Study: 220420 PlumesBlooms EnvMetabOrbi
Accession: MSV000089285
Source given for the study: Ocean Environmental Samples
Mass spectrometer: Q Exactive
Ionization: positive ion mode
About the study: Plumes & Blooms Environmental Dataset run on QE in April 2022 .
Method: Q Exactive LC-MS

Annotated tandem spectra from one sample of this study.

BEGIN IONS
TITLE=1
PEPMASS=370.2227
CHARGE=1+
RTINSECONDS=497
95.086 12 C7H11+
105.070 11 C8H9+
107.086 13 C8H11+
109.065 13 C7H9O+
119.086 22 C9H11+
121.101 12 C9H13+
133.065 17 C9H9O+
133.101 11 C10H13+
135.081 15 C9H11O+
137.096 12 C9H13O+
147.081 15 C10H11O+
149.096 11 C10H13O+
159.081 20 C11H11O+
161.096 18 C11H13O+
163.112 11 C11H15O+
165.091 17 C10H13O2+
215.143 11
225.128 14 C16H17O+
239.127 18 C13H19O4+
243.138 48 C16H19O2+
261.149 17 C16H21O3+
275.165 11 C17H23O3+
289.180 15 C18H25O3+
307.191 13 C18H27O4+
317.175 16 C19H25O4+
321.170 15 C18H25O5+
335.186 100 C19H27O5+
353.197 23 C19H29O6+
END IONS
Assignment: C19H32NO6+; most likely C19H28O6 as [M+NH4]+. No structure assigned. Estimated probability 0.98.

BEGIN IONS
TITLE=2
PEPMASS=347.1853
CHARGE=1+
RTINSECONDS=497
81.070 12 C6H9+
93.070 10 C7H9+
95.086 17 C7H11+
99.044 11 C5H7O2+
107.086 16 C8H11+
109.101 12 C8H13+
119.086 18 C9H11+
121.065 10 C8H9O+
121.101 13 C9H13+
133.101 11 C10H13+
135.081 14 C9H11O+
145.101 11 C11H13+
149.097 15 C10H13O+
157.101 12 C12H13+
161.096 12 C11H13O+
171.117 10 C13H15+
175.112 10 C12H15O+
183.117 11 C14H15+
203.107 12 C13H15O2+
269.153 12 C18H21O2+
283.169 22 C19H23O2+
287.165 32 C18H23O3+
301.180 20 C19H25O3+
311.164 19 C20H23O3+
329.175 52 C20H25O4+
329.213 11
330.177 12
347.185 100 precursor
END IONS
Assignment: Composition C20H27O5+; not identified further. Estimated probability 1.00.

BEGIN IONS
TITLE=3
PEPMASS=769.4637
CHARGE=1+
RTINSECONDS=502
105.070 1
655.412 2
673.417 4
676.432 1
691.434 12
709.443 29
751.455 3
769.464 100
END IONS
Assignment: Not annotated.
